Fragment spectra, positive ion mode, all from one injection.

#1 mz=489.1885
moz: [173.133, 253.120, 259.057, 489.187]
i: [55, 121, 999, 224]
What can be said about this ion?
Ion C27H30NaO7+, likely [M+Na]+ of C27H30O7; structure open. RT 5.6 min.
Annotated peaks: 489.187 = C27H30NaO7+ (precursor) | 259.057 = C12H12NaO5+ | 253.120 = C15H18NaO2+ | 173.133 = C13H17+

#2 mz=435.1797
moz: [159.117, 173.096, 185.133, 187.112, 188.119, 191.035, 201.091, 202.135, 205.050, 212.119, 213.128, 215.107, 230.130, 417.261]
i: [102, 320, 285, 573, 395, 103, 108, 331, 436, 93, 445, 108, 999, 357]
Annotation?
The ion is C26H27O6+. RT 5.6 min.
Annotated peaks: 230.130 = C15H18O2+• | 215.107 = C14H15O2+ | 213.128 = C15H17O+ | 205.050 = C11H9O4+ | 202.135 = C14H18O+• | 201.091 = C13H13O2+ | 191.035 = C10H7O4+ | 188.119 = C13H16O+• | 187.112 = C13H15O+ | 185.133 = C14H17+ | 173.096 = C12H13O+ | 159.117 = C12H15+

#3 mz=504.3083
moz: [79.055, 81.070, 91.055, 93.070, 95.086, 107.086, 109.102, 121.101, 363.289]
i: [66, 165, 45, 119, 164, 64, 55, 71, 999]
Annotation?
lysophosphatidylethanolamine; LPE 20:3; C25H46NO7P; [M+H]+. RT 5.7 min.
Annotated peaks: 363.289 = C23H39O3+ | 121.101 = C9H13+ | 109.102 = C8H13+ | 107.086 = C8H11+ | 95.086 = C7H11+ | 93.070 = C7H9+ | 91.055 = C7H7+ | 81.070 = C6H9+ | 79.055 = C6H7+

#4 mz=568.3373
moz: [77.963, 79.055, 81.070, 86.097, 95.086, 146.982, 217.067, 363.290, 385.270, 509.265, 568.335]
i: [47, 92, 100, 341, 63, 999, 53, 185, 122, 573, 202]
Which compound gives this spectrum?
Lipid LPC 20:3 (C28H52NO7P, [M+Na]+); chains and positions are not fixed. RT 5.7 min.
Annotated peaks: 568.335 = C28H52NNaO7P+ (precursor) | 509.265 = C25H43NaO7P+ (loss of C3H9N) | 363.290 = C23H39O3+ | 146.982 = C2H5NaO4P+ | 95.086 = C7H11+ | 86.097 = C5H12N+ | 81.070 = C6H9+ | 79.055 = C6H7+

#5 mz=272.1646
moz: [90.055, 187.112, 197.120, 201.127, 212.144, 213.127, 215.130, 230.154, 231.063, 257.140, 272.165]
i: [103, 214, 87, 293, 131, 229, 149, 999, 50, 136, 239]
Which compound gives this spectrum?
The ion is C17H22NO2+. RT 6.0 min.
Annotated peaks: 272.165 = C17H22NO2+ (precursor) | 230.154 = C15H20NO+ (loss of C2H2O) | 215.130 = C14H17NO+• | 213.127 = C15H17O+ (loss of C2H5NO) | 212.144 = C15H18N+ (loss of C2H4O2) | 201.127 = C14H17O+ (loss of C3H5NO) | 187.112 = C13H15O+ (loss of C4H7NO) | 90.055 = C3H8NO2+

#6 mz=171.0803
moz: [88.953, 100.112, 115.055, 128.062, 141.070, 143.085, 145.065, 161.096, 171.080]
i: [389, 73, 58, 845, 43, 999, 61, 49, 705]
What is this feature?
The ion is C12H11O+. RT 6.0 min.
Annotated peaks: 171.080 = C12H11O+ (precursor) | 145.065 = C10H9O+ (loss of C2H2) | 143.085 = C11H11+ (loss of CO) | 141.070 = C11H9+ (loss of CH2O) | 128.062 = C10H8+• | 115.055 = C9H7+ (loss of C3H4O)

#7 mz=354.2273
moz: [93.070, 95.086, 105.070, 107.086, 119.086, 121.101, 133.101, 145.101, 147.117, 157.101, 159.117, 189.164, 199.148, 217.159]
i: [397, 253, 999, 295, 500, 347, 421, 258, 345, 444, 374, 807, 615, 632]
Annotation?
Ion C19H32NO5+, likely [M+NH4]+ of C19H28O5; structure open. RT 6.1 min.
Annotated peaks: 217.159 = C15H21O+ | 189.164 = C14H21+ | 159.117 = C12H15+ | 157.101 = C12H13+ | 147.117 = C11H15+ | 145.101 = C11H13+ | 133.101 = C10H13+ | 121.101 = C9H13+ | 119.086 = C9H11+ | 107.086 = C8H11+ | 105.070 = C8H9+ | 95.086 = C7H11+ | 93.070 = C7H9+

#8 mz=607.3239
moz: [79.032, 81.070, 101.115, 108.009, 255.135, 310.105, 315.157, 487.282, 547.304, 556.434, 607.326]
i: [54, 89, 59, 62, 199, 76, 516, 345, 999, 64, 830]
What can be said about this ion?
The ion is C34H48NaO8+. RT 6.9 min.
Annotated peaks: 607.326 = C34H48NaO8+ (precursor) | 547.304 = C32H44NaO6+ (loss of C2H4O2) | 487.282 = C30H40NaO4+ | 315.157 = C17H24NaO4+ | 255.135 = C15H20NaO2+ | 81.070 = C6H9+

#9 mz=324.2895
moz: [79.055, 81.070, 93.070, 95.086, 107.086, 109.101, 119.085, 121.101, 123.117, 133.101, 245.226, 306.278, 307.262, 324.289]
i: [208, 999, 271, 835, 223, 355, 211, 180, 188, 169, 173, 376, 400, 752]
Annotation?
The ion is C20H38NO2+. RT 7.0 min.
Annotated peaks: 324.289 = C20H38NO2+ (precursor) | 245.226 = C18H29+ (loss of C2H9NO2) | 133.101 = C10H13+ | 123.117 = C9H15+ | 121.101 = C9H13+ | 119.085 = C9H11+ | 109.101 = C8H13+ | 107.086 = C8H11+ | 95.086 = C7H11+ | 93.070 = C7H9+ | 81.070 = C6H9+ | 79.055 = C6H7+

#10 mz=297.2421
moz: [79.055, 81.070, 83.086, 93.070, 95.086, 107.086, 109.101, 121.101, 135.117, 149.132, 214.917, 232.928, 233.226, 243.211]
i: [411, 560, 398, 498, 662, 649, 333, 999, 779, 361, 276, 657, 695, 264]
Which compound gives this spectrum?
Level 3: related to the [M+H]+ ion of 8-hydroxy-8-(3-octyloxiran-2-yl)octanoic acid, CCCCCCCCC1OC1C(O)CCCCCCC(=O)O, with -H2O (-18.0106 Da). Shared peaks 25, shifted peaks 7. That gives C18H33O3+. The link is tentative. RT 7.1 min.
Annotated peaks: 243.211 = C18H27+ (loss of 3 H2O) | 233.226 = C17H29+ (loss of CH2O2 + H2O) | 149.132 = C11H17+ | 135.117 = C10H15+ | 121.101 = C9H13+ | 109.101 = C8H13+ | 107.086 = C8H11+ | 95.086 = C7H11+ | 93.070 = C7H9+ | 83.086 = C6H11+ | 81.070 = C6H9+ | 79.055 = C6H7+

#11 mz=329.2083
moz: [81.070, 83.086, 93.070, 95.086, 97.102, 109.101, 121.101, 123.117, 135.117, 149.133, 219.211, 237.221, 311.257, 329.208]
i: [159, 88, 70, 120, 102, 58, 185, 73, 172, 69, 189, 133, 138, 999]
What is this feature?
The ion is C19H30NaO3+. This ion alone may not settle the call. RT 7.4 min.
Annotated peaks: 329.208 = C19H30NaO3+ (precursor) | 237.221 = C16H29O+ (loss of C3HNaO2) | 219.211 = C16H27+ | 149.133 = C11H17+ | 135.117 = C10H15+ | 123.117 = C9H15+ | 121.101 = C9H13+ | 109.101 = C8H13+ | 97.102 = C7H13+ | 95.086 = C7H11+ | 93.070 = C7H9+ | 83.086 = C6H11+ | 81.070 = C6H9+

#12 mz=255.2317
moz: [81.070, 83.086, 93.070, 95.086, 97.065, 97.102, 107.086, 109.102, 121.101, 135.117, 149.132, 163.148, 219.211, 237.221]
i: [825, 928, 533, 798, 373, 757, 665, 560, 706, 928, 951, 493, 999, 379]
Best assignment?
The ion is C16H31O2+. Likely class: Fatty Acyls. RT 8.3 min.
Annotated peaks: 237.221 = C16H29O+ (loss of H2O) | 219.211 = C16H27+ (loss of 2 H2O) | 135.117 = C10H15+ | 121.101 = C9H13+ | 109.102 = C8H13+ | 107.086 = C8H11+ | 97.102 = C7H13+ | 97.065 = C6H9O+ | 95.086 = C7H11+ | 93.070 = C7H9+ | 83.086 = C6H11+ | 81.070 = C6H9+

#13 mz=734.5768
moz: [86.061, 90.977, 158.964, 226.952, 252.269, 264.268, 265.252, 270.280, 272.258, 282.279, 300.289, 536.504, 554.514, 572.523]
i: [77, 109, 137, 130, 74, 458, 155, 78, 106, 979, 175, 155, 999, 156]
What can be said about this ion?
Ion C40H80NO10+, likely [M+H]+ of C40H79NO10; structure open. Likely class: Sphingolipids. RT 10.8 min.
Annotated peaks: 554.514 = C34H68NO4+ | 536.504 = C34H66NO3+ | 282.279 = C18H36NO+ | 272.258 = C16H34NO2+ | 270.280 = C17H36NO+ | 265.252 = C18H33O+ | 264.268 = C18H34N+ | 252.269 = C17H34N+ | 86.061 = C4H8NO+

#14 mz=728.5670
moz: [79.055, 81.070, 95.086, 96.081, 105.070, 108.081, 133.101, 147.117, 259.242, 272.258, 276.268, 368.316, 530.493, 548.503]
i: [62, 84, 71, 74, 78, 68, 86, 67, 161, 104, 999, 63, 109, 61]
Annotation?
Lipid HexCer 35:2;O3 (C41H77NO9, [M+H]+); chains and positions are not fixed. RT 11.2 min.
Annotated peaks: 548.503 = C35H66NO3+ | 530.493 = C35H64NO2+ | 368.316 = C22H42NO3+ | 276.268 = C19H34N+ | 272.258 = C16H34NO2+ | 259.242 = C19H31+ | 147.117 = C11H15+ | 133.101 = C10H13+ | 108.081 = C7H10N+ | 105.070 = C8H9+ | 96.081 = C6H10N+ | 95.086 = C7H11+ | 81.070 = C6H9+ | 79.055 = C6H7+

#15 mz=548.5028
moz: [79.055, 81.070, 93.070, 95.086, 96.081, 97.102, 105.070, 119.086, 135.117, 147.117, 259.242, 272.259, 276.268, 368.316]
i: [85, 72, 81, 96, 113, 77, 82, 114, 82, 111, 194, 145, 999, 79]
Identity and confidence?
The ion is C35H66NO3+. RT 12.6 min.
Annotated peaks: 368.316 = C22H42NO3+ | 276.268 = C19H34N+ | 272.259 = C16H34NO2+ | 259.242 = C19H31+ | 147.117 = C11H15+ | 135.117 = C10H15+ | 119.086 = C9H11+ | 105.070 = C8H9+ | 97.102 = C7H13+ | 96.081 = C6H10N+ | 95.086 = C7H11+ | 93.070 = C7H9+ | 81.070 = C6H9+ | 79.055 = C6H7+

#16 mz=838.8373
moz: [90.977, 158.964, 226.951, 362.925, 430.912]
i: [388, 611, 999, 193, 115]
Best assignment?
Unassigned. RT 13.5 min.

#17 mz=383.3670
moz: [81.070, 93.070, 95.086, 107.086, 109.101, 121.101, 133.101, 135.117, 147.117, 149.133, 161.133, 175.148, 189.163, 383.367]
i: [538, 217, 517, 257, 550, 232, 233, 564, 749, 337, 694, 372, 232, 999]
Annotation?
The ion is C28H47+. RT 13.8 min.
Chance of each structure: 0.26 Campesterol, CC(C)C(C)CCC(C)C1CCC2C3CC=C4CC(O)CCC4(C)C3CCC12C as [M+H-H2O]+ | 0.04 6alpha-hydroxycampestanol, CC(C)C(C)CCC(C)C1CCC2C3CC(O)C4CC(O)CCC4(C)C3CCC12C as [M+H-2H2O]+ | 0.70 not listed
Annotated peaks: 383.367 = C28H47+ (precursor) | 189.163 = C14H21+ | 175.148 = C13H19+ | 161.133 = C12H17+ | 149.133 = C11H17+ | 147.117 = C11H15+ | 135.117 = C10H15+ | 133.101 = C10H13+ | 121.101 = C9H13+ | 109.101 = C8H13+ | 107.086 = C8H11+ | 95.086 = C7H11+ | 93.070 = C7H9+ | 81.070 = C6H9+

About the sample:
Species: Stachytarpheta cayennensis
MS platform: Q Exactive
Sample: method: C18 reverse phase, positive mode, Q Exactive; latitude and longitude as deposited: 21.63 N, 158.05 W; extract: methanol-water (4:1); material: plant
Title: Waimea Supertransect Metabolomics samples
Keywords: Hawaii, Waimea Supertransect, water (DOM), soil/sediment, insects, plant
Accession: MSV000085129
